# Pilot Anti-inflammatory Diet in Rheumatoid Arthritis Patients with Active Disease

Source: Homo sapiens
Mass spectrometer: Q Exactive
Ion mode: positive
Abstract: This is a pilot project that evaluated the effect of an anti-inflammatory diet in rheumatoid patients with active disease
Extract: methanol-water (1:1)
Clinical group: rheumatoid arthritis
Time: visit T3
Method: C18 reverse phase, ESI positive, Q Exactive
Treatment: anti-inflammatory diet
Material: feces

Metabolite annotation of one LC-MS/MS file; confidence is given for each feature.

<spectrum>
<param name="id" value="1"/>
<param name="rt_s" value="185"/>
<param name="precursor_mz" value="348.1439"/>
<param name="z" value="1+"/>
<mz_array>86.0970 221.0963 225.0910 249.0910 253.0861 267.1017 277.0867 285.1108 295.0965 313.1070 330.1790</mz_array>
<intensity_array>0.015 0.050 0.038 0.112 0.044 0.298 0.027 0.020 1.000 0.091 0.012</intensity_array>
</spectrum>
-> Composition C18H22NO6+; not identified further. (p = 0.99).
Fragment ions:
313.1070 C18H17O5+ loss of H2O + NH3
295.0965 C18H15O4+ loss of 2 H2O + NH3
267.1017 C17H15O3+ loss of CH7NO3
253.0861 C16H13O3+ loss of C2H9NO3
249.0910 C17H13O2+ loss of CH9NO4
221.0963 C16H13O+ loss of C2H9NO5

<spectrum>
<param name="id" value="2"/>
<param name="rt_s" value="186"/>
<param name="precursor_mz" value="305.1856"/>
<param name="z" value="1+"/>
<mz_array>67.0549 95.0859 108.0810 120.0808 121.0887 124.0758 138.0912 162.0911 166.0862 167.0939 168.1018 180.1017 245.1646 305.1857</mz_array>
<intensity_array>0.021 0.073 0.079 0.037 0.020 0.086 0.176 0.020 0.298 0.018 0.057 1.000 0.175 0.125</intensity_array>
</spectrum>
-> Composition C17H25N2O3+; not identified further. (p = 0.98).
Fragment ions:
305.1857 precursor
245.1646 C15H21N2O+ loss of C2H4O2
180.1017 C10H14NO2+ loss of C7H11NO
168.1018 C9H14NO2+ loss of C8H11NO
166.0862 C9H12NO2+ loss of C8H13NO
138.0912 C8H12NO+ loss of C9H13NO2
124.0758 C7H10NO+ loss of C10H15NO2
108.0810 C7H10N+ loss of C10H15NO3
95.0859 C7H11+

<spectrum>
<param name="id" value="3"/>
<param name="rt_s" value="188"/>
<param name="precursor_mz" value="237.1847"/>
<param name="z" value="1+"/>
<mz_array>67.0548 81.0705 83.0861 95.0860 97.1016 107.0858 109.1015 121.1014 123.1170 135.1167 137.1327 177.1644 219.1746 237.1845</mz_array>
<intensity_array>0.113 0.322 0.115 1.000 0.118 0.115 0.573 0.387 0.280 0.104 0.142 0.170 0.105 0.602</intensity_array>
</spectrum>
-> Ion C15H25O2+, likely [M+H]+ of C15H24O2; structure open. (p = 0.85).
Fragment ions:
237.1845 precursor
219.1746 C15H23O+ loss of H2O
177.1644 C13H21+ loss of C2H4O2
137.1327 C10H17+ loss of C5H8O2
135.1167 C10H15+ loss of C5H10O2
123.1170 C9H15+ loss of C6H10O2
121.1014 C9H13+ loss of C6H12O2
109.1015 C8H13+ loss of C7H12O2
107.0858 C8H11+ loss of C7H14O2
97.1016 C7H13+ loss of C8H12O2
95.0860 C7H11+ loss of C8H14O2
83.0861 C6H11+ loss of C9H14O2
81.0705 C6H9+ loss of C9H16O2
67.0548 C5H7+ loss of C10H18O2

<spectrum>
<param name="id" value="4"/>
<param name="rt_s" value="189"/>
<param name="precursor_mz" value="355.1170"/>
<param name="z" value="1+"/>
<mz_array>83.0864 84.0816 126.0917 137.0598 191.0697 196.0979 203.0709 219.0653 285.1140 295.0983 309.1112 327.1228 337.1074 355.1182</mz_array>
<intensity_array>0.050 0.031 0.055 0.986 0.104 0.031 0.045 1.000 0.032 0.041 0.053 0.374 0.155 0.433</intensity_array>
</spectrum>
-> Composition C20H19O6+; not identified further. (p = 0.99).
Fragment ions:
355.1182 precursor
337.1074 C20H17O5+ loss of H2O
327.1228 C19H19O5+ loss of CO
309.1112 C19H17O4+ loss of CH2O2
295.0983 C18H15O4+ loss of C2H4O2
219.0653 C12H11O4+ loss of C8H8O2
203.0709 C12H11O3+ loss of C8H8O3
191.0697 C11H11O3+ loss of C9H8O3
137.0598 C8H9O2+
83.0864 C6H11+

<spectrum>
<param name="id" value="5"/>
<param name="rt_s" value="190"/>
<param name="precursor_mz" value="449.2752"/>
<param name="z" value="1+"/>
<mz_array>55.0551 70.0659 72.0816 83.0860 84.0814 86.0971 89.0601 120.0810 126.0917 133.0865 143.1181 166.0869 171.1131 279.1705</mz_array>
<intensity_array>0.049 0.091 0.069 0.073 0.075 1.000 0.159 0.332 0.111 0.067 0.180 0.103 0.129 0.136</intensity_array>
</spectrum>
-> Ion C23H37N4O5+, likely [M+H]+ of C23H36N4O5; structure open. Likely class: Polypeptides. (p = 0.95).
Fragment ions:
279.1705 C15H23N2O3+ loss of C8H14N2O2
171.1131 C8H15N2O2+
166.0869 C9H12NO2+
143.1181 C7H15N2O+
126.0917 C7H12NO+
120.0810 C8H10N+
86.0971 C5H12N+
84.0814 C5H10N+
83.0860 C6H11+
72.0816 C4H10N+
70.0659 C4H8N+
55.0551 C4H7+

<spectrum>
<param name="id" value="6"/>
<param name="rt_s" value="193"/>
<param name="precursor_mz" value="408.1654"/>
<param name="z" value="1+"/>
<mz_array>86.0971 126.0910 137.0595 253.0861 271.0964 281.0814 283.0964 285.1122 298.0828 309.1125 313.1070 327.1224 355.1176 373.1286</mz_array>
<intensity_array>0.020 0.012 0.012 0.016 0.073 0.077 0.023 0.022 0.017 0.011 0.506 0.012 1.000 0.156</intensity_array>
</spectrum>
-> Ion C20H26NO8+, likely [M+NH4]+ of C20H22O8; structure open. (p = 0.98).
Chance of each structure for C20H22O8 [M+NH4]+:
COc1cc(CCC(=O)O)cc(-c2cc(CCC(=O)O)cc(OC)c2O)c1O: 19%
none of these: 81%
Fragment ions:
373.1286 C20H21O7+ loss of H2O + NH3
355.1176 C20H19O6+ loss of 2 H2O + NH3
313.1070 C18H17O5+ loss of C2H9NO3
281.0814 C17H13O4+ loss of C3H13NO4
271.0964 C16H15O4+ loss of C4H11NO4

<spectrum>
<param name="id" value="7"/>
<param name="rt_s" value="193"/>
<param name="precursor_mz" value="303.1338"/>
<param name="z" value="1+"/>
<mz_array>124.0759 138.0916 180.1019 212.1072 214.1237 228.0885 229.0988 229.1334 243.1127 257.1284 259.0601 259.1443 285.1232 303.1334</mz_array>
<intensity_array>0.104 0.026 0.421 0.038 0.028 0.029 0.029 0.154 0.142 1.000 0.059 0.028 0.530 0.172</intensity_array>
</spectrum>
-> Ion C16H19N2O4+, likely [M+H]+ of C16H18N2O4; structure open. (p = 0.92).
Chance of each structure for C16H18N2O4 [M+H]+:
C=CC1=C(C)C(=CC2=C(C)C(CCC(=O)O)C(=O)N2)NC1=O: 17%
none of these: 83%
Fragment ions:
303.1334 precursor
285.1232 C16H17N2O3+ loss of H2O
257.1284 C15H17N2O2+ loss of CH2O2
243.1127 C14H15N2O2+ loss of C2H4O2
229.1334 C14H17N2O+ loss of C2H2O3
180.1019 C10H14NO2+ loss of C6H5NO2
124.0759 C7H10NO+ loss of C9H9NO3

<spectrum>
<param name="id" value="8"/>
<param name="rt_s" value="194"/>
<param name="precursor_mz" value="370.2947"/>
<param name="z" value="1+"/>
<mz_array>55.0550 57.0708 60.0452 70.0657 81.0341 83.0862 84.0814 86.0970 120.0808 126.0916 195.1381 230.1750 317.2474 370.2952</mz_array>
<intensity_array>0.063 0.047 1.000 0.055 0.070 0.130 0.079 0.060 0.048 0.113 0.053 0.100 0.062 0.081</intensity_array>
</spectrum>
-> Composition C21H40NO4+; not identified further. (p = 1.00).
Fragment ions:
370.2952 precursor
317.2474 C21H33O2+ loss of 2 H2O + NH3
230.1750 C12H24NO3+ loss of C9H16O
195.1381 C12H19O2+ loss of C9H21NO2
126.0916 C7H12NO+
120.0808 C8H10N+
86.0970 C5H12N+
84.0814 C5H10N+
83.0862 C6H11+
81.0341 C5H5O+
70.0657 C4H8N+
60.0452 C2H6NO+
57.0708 C4H9+
55.0550 C4H7+

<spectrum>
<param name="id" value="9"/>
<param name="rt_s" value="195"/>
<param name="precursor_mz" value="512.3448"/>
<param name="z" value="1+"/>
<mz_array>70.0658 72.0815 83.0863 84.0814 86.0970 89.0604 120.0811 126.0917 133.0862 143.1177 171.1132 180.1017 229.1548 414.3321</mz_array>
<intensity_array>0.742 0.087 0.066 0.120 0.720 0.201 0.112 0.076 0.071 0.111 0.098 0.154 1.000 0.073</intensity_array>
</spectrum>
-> Ion C25H46N5O6+, likely [M+H]+ of C25H45N5O6; structure open. (p = 0.94).
Fragment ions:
414.3321 C22H44N3O4+ loss of C3H2N2O2
229.1548 C11H21N2O3+
180.1017 C10H14NO2+
171.1132 C8H15N2O2+
143.1177 C7H15N2O+
126.0917 C7H12NO+
120.0811 C8H10N+
86.0970 C5H12N+
84.0814 C5H10N+
83.0863 C6H11+
72.0815 C4H10N+
70.0658 C4H8N+

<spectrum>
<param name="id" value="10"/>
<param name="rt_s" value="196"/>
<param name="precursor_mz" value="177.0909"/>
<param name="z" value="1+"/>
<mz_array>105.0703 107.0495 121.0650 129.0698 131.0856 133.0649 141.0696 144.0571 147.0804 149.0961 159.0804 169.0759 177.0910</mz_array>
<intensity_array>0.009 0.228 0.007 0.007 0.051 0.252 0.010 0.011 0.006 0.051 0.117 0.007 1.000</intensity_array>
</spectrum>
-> Composition C11H13O2+; not identified further. (p = 1.00).
Chance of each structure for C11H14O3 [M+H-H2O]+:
5-(4-hydroxyphenyl) valeric acid, O=C(O)CCCCc1ccc(O)cc1: 13%
5-(3-hydroxyphenyl)pentanoic Acid, O=C(O)CCCCc1cccc(O)c1: 12%
none of these: 75%
Fragment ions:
177.0910 precursor
159.0804 C11H11O+ loss of H2O
149.0961 C10H13O+ loss of CO
133.0649 C9H9O+ loss of C2H4O
131.0856 C10H11+ loss of CH2O2
107.0495 C7H7O+ loss of C4H6O

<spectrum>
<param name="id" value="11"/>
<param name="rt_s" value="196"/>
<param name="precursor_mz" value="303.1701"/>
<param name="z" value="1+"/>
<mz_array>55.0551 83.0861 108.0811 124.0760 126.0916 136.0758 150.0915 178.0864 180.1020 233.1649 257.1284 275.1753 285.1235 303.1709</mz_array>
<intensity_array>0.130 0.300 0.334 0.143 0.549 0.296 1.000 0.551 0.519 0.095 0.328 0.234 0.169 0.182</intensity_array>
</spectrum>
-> Composition C17H23N2O3+; not identified further. (p = 0.99).
Fragment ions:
303.1709 precursor
275.1753 C16H23N2O2+ loss of CO
257.1284 C15H17N2O2+ loss of C2H6O
233.1649 C14H21N2O+ loss of C3H2O2
180.1020 C10H14NO2+ loss of C7H9NO
178.0864 C10H12NO2+ loss of C7H11NO
150.0915 C9H12NO+ loss of C8H11NO2
136.0758 C8H10NO+ loss of C9H13NO2
126.0916 C7H12NO+ loss of C10H11NO2
124.0760 C7H10NO+ loss of C10H13NO2
108.0811 C7H10N+ loss of C10H13NO3
83.0861 C6H11+
55.0551 C4H7+

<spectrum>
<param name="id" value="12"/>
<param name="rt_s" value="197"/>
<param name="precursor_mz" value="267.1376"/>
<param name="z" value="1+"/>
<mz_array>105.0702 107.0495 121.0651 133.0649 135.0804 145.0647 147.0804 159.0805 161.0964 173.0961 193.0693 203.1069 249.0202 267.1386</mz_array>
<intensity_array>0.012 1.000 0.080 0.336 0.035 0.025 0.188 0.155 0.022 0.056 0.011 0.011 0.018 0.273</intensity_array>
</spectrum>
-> Composition C18H19O2+; not identified further. (p = 1.00).
Fragment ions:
267.1386 precursor
173.0961 C12H13O+ loss of C6H6O
159.0805 C11H11O+ loss of C7H8O
147.0804 C10H11O+ loss of C8H8O
133.0649 C9H9O+ loss of C9H10O
121.0651 C8H9O+ loss of C10H10O
107.0495 C7H7O+ loss of C11H12O

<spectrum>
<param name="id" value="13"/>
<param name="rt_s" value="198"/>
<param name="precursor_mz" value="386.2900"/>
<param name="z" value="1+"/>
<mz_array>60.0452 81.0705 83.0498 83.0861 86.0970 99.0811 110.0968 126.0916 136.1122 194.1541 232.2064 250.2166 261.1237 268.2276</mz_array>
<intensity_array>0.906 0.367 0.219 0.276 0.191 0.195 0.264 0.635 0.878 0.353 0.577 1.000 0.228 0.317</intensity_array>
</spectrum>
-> Ion C21H40NO5+, likely [M+H]+ of C21H39NO5; structure open. (p = 0.94).
Fragment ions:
268.2276 C16H30NO2+ loss of C5H10O3
250.2166 C16H28NO+ loss of C5H12O4
194.1541 C12H20NO+ loss of C9H20O4
136.1122 C9H14N+
126.0916 C7H12NO+
110.0968 C7H12N+
99.0811 C6H11O+
86.0970 C5H12N+
83.0861 C6H11+
83.0498 C5H7O+
81.0705 C6H9+
60.0452 C2H6NO+

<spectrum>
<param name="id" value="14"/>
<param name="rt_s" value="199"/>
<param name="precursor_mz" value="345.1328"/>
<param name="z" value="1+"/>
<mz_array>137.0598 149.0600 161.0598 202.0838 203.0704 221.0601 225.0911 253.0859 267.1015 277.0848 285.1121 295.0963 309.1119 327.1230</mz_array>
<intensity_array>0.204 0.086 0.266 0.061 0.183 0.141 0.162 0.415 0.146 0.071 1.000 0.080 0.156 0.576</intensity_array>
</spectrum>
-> Ion C19H21O6+, likely [M+H]+ of C19H20O6; structure open. (p = 0.75).
Fragment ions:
327.1230 C19H19O5+ loss of H2O
309.1119 C19H17O4+ loss of 2 H2O
295.0963 C18H15O4+ loss of CH6O2
285.1121 C17H17O4+ loss of C2H4O2
267.1015 C17H15O3+ loss of C2H6O3
253.0859 C16H13O3+ loss of C3H8O3
225.0911 C15H13O2+ loss of C4H8O4
203.0704 C12H11O3+ loss of C7H10O3
161.0598 C10H9O2+ loss of C9H12O4
149.0600 C9H9O2+ loss of C10H12O4
137.0598 C8H9O2+

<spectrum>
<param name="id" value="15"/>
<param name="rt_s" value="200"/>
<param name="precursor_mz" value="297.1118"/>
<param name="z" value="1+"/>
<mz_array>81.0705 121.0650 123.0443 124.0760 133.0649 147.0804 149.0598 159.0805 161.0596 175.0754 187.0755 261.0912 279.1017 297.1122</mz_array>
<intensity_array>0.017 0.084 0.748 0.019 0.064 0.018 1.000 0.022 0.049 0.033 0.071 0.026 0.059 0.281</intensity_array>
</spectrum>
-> Composition C18H17O4+; not identified further. (p = 1.00).
Fragment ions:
297.1122 precursor
279.1017 C18H15O3+ loss of H2O
187.0755 C12H11O2+ loss of C6H6O2
161.0596 C10H9O2+ loss of C8H8O2
149.0598 C9H9O2+ loss of C9H8O2
133.0649 C9H9O+ loss of C9H8O3
123.0443 C7H7O2+ loss of C11H10O2
121.0650 C8H9O+ loss of C10H8O3

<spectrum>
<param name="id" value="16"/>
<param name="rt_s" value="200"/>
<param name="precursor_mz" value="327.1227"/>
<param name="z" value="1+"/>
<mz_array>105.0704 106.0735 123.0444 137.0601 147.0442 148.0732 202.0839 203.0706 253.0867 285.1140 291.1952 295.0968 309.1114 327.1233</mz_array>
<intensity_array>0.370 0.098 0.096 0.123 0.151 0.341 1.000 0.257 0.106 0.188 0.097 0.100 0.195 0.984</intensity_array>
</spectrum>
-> Composition C19H19O5+; not identified further. (p = 0.99).
Fragment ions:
327.1233 precursor
309.1114 C19H17O4+ loss of H2O
295.0968 C18H15O4+ loss of CH4O
285.1140 C17H17O4+ loss of C2H2O
253.0867 C16H13O3+ loss of C3H6O2
203.0706 C12H11O3+ loss of C7H8O2
147.0442 C9H7O2+ loss of C10H12O3
137.0601 C8H9O2+ loss of C11H10O3
123.0444 C7H7O2+
105.0704 C8H9+

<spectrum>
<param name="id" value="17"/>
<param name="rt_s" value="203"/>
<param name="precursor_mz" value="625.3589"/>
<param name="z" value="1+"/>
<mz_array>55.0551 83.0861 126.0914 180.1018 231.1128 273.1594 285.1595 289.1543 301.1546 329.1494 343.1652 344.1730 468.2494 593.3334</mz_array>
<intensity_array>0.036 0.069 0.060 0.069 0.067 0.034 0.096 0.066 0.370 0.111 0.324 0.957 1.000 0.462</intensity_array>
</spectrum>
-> Ion C34H49N4O7+, likely [M+H]+ of C34H48N4O7; structure open. Likely class: Tetrapyrroles and derivatives. (p = 0.98).
Fragment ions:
593.3334 C33H45N4O6+ loss of CH4O
468.2494 C26H34N3O5+ loss of C8H15NO2
344.1730 C19H24N2O4+•
343.1652 C19H23N2O4+
329.1494 C18H21N2O4+
301.1546 C17H21N2O3+
289.1543 C16H21N2O3+
285.1595 C17H21N2O2+
231.1128 C13H15N2O2+
180.1018 C10H14NO2+
126.0914 C7H12NO+
83.0861 C6H11+

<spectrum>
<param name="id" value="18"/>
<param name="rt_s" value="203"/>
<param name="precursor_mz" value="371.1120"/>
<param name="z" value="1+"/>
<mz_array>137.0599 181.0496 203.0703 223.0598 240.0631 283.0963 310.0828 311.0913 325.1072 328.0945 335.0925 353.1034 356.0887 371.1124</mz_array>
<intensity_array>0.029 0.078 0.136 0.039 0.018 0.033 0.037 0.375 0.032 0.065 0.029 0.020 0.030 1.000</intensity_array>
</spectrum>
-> Composition C20H19O7+; not identified further. (p = 0.99).
Fragment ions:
371.1124 precursor
353.1034 C20H17O6+ loss of H2O
335.0925 C20H15O5+ loss of 2 H2O
328.0945 C18H16O6+•
325.1072 C19H17O5+ loss of CH2O2
311.0913 C18H15O5+ loss of C2H4O2
310.0828 C18H14O5+•
283.0963 C17H15O4+ loss of C3H4O3
223.0598 C11H11O5+ loss of C9H8O2
203.0703 C12H11O3+ loss of C8H8O4
181.0496 C9H9O4+ loss of C11H10O3
137.0599 C8H9O2+

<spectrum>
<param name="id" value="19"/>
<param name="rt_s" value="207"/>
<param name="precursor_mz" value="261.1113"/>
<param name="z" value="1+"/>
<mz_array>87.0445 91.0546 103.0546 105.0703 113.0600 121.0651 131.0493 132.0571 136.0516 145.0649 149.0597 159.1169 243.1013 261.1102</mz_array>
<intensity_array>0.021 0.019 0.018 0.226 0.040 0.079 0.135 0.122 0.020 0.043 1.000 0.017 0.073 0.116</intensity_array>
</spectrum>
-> Composition C15H17O4+; not identified further. (p = 1.00).
Fragment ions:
261.1102 precursor
243.1013 C15H15O3+ loss of H2O
149.0597 C9H9O2+ loss of C6H8O2
145.0649 C10H9O+ loss of C5H8O3
132.0571 C9H8O+•
131.0493 C9H7O+ loss of C6H10O3
121.0651 C8H9O+ loss of C7H8O3
113.0600 C6H9O2+ loss of C9H8O2
105.0703 C8H9+ loss of C7H8O4

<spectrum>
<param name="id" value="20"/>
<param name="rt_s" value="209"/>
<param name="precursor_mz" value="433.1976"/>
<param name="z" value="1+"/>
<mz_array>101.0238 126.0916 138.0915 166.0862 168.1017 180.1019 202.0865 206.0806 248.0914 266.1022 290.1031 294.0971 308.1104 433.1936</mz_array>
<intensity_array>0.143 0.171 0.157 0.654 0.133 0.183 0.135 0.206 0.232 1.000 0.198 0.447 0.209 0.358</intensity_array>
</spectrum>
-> Composition C22H29N2O7+; not identified further. (p = 0.98).
Fragment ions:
433.1936 precursor
294.0971 C14H16NO6+ loss of C8H13NO
290.1031 C15H16NO5+ loss of C7H13NO2
266.1022 C13H16NO5+ loss of C9H13NO2
248.0914 C13H14NO4+ loss of C9H15NO3
206.0806 C11H12NO3+
202.0865 C12H12NO2+
180.1019 C10H14NO2+
168.1017 C9H14NO2+
166.0862 C9H12NO2+
138.0915 C8H12NO+
126.0916 C7H12NO+
101.0238 C4H5O3+

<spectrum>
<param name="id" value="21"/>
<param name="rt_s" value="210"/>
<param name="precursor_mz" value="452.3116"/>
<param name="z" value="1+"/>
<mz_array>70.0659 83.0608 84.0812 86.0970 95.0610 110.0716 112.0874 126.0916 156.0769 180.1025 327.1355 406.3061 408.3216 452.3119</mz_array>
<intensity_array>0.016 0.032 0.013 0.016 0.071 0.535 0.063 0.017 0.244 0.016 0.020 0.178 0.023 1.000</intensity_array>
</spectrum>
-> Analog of FA 14:1 amide of histidine; mass difference +88.0524, +C4H8O2. Formula C24H41N3O5, [M+H]+. Treat the relationship as a lead only.
Fragment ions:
452.3119 precursor
406.3061 C23H40N3O3+ loss of CH2O2
156.0769 C6H10N3O2+
110.0716 C5H8N3+
95.0610 C5H7N2+
83.0608 C4H7N2+

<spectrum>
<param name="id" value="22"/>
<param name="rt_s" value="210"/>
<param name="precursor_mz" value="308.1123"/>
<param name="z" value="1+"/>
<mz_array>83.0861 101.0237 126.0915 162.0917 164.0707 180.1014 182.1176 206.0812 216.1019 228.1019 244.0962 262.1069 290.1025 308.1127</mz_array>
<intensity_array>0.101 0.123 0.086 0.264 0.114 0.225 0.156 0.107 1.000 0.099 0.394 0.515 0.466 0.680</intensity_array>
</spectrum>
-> Composition C15H18NO6+; not identified further. (p = 0.98).
Fragment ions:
308.1127 precursor
290.1025 C15H16NO5+ loss of H2O
262.1069 C14H16NO4+ loss of CH2O2
244.0962 C14H14NO3+ loss of CH2O2 + H2O
228.1019 C14H14NO2+ loss of CH4O4
216.1019 C13H14NO2+ loss of C2H4O4
206.0812 C11H12NO3+ loss of C4H6O3
180.1014 C10H14NO2+ loss of C5H4O4
164.0707 C9H10NO2+ loss of C6H8O4
162.0917 C10H12NO+ loss of C5H6O5
126.0915 C7H12NO+ loss of C8H6O5
101.0237 C4H5O3+
83.0861 C6H11+

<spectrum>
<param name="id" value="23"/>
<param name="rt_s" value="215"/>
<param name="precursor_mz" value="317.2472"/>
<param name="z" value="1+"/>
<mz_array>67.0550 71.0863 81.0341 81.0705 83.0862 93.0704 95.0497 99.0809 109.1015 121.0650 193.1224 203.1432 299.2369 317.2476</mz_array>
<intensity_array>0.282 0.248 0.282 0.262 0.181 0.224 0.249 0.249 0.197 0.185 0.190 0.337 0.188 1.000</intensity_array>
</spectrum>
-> Composition C21H33O2+; not identified further. (p = 0.99).
Fragment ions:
317.2476 precursor
299.2369 C21H31O+ loss of H2O
203.1432 C14H19O+ loss of C7H14O
193.1224 C12H17O2+ loss of C9H16
121.0650 C8H9O+ loss of C13H24O
109.1015 C8H13+
99.0809 C6H11O+
95.0497 C6H7O+
93.0704 C7H9+
83.0862 C6H11+
81.0705 C6H9+
81.0341 C5H5O+
71.0863 C5H11+
67.0550 C5H7+

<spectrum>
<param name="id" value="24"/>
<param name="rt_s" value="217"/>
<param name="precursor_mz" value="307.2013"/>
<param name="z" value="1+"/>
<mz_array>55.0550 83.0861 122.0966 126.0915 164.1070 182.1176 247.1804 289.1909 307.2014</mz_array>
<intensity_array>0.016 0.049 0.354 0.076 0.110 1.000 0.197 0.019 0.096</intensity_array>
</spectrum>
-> Ion formula probably C17H27N2O3+. (p = 0.51).
Fragment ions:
307.2014 precursor
247.1804 C15H23N2O+ loss of C2H4O2
182.1176 C10H16NO2+ loss of C7H11NO
164.1070 C10H14NO+ loss of C7H13NO2
126.0915 C7H12NO+ loss of C10H15NO2
122.0966 C8H12N+ loss of C9H15NO3
83.0861 C6H11+

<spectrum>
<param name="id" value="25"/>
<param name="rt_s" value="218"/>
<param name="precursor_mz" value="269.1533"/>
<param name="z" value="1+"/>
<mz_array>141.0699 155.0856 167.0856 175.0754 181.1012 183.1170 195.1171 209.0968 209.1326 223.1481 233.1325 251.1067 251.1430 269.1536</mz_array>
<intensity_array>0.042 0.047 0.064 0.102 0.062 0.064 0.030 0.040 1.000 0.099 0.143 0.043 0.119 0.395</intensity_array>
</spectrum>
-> Composition C18H21O2+; not identified further. (p = 0.98).
Fragment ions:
269.1536 precursor
251.1430 C18H19O+ loss of H2O
233.1325 C18H17+ loss of 2 H2O
223.1481 C17H19+ loss of CH2O2
209.1326 C16H17+ loss of C2H4O2
209.0968 C15H13O+ loss of C3H8O
183.1170 C14H15+ loss of C4H6O2
181.1012 C14H13+ loss of C4H8O2
175.0754 C11H11O2+ loss of C7H10
167.0856 C13H11+ loss of C5H10O2
155.0856 C12H11+ loss of C6H10O2
141.0699 C11H9+ loss of C7H12O2

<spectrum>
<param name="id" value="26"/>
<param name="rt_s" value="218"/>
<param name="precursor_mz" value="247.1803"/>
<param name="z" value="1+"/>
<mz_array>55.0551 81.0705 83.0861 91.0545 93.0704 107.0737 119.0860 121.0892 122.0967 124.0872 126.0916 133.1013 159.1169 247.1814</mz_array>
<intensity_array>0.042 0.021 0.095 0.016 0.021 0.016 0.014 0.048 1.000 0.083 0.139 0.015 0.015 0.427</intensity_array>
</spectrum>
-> Composition C15H23N2O+; not identified further. (p = 0.98) Possibly an in-source product of 24.
Fragment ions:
247.1814 precursor
126.0916 C7H12NO+ loss of C8H11N
122.0967 C8H12N+ loss of C7H11NO
83.0861 C6H11+ loss of C9H12N2O
55.0551 C4H7+ loss of C11H16N2O

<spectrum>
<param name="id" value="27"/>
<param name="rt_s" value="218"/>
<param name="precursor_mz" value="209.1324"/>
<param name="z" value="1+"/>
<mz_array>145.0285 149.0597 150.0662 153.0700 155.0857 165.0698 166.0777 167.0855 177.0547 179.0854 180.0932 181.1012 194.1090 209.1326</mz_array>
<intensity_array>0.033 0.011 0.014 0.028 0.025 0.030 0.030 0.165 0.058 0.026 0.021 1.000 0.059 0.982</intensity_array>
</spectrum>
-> Composition C16H17+; not identified further. (p = 0.99) Co-elutes with 25, which gives this ion as a fragment: possibly formed in the source.
Fragment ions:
209.1326 precursor
181.1012 C14H13+ loss of C2H4
167.0855 C13H11+ loss of C3H6

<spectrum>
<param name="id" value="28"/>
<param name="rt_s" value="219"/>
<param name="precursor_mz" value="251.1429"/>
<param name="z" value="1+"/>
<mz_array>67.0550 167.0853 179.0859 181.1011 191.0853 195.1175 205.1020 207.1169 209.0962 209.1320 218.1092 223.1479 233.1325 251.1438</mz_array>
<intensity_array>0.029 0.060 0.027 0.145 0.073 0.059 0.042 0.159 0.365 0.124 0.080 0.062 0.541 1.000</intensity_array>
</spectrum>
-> Composition C18H19O+; not identified further. (p = 0.99).
Fragment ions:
251.1438 precursor
233.1325 C18H17+ loss of H2O
223.1479 C17H19+ loss of CO
218.1092 C17H14+•
209.1320 C16H17+ loss of C2H2O
209.0962 C15H13O+ loss of C3H6
207.1169 C16H15+ loss of C2H4O
205.1020 C16H13+ loss of C2H6O
195.1175 C15H15+ loss of C3H4O
191.0853 C15H11+ loss of C3H8O
181.1011 C14H13+ loss of C4H6O
179.0859 C14H11+ loss of C4H8O
167.0853 C13H11+ loss of C5H8O
67.0550 C5H7+ loss of C13H12O

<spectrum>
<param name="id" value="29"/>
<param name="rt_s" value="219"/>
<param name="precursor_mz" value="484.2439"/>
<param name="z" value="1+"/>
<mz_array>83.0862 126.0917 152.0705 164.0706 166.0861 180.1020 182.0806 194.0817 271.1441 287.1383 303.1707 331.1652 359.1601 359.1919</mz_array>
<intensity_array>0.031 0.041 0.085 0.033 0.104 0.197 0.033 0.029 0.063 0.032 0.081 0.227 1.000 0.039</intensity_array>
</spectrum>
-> Ion C26H34N3O6+, likely [M+H]+ of C26H33N3O6; structure open. Likely class: Tetrapyrroles and derivatives. (p = 0.92).
Fragment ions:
359.1601 C19H23N2O5+ loss of C7H11NO
331.1652 C18H23N2O4+ loss of C8H11NO2
303.1707 C17H23N2O3+ loss of C9H11NO3
271.1441 C16H19N2O2+
180.1020 C10H14NO2+
166.0861 C9H12NO2+
152.0705 C8H10NO2+
126.0917 C7H12NO+

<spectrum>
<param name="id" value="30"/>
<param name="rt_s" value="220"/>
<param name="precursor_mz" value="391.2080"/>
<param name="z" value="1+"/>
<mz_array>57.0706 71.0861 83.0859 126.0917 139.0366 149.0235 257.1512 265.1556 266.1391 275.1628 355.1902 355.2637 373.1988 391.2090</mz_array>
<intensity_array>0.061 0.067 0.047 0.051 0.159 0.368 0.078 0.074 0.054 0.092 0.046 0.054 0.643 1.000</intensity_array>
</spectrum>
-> Ion C20H32NaO6+, likely [M+Na]+ of C20H32O6; structure open. Likely class: Fatty Acyls. (p = 0.95).
Fragment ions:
391.2090 precursor
373.1988 C20H30NaO5+ loss of H2O
275.1628 C15H24NaO3+ loss of C5H8O3
257.1512 C15H22NaO2+ loss of C5H10O4
149.0235 C8H5O3+
139.0366 C5H8NaO3+
83.0859 C6H11+
71.0861 C5H11+
57.0706 C4H9+
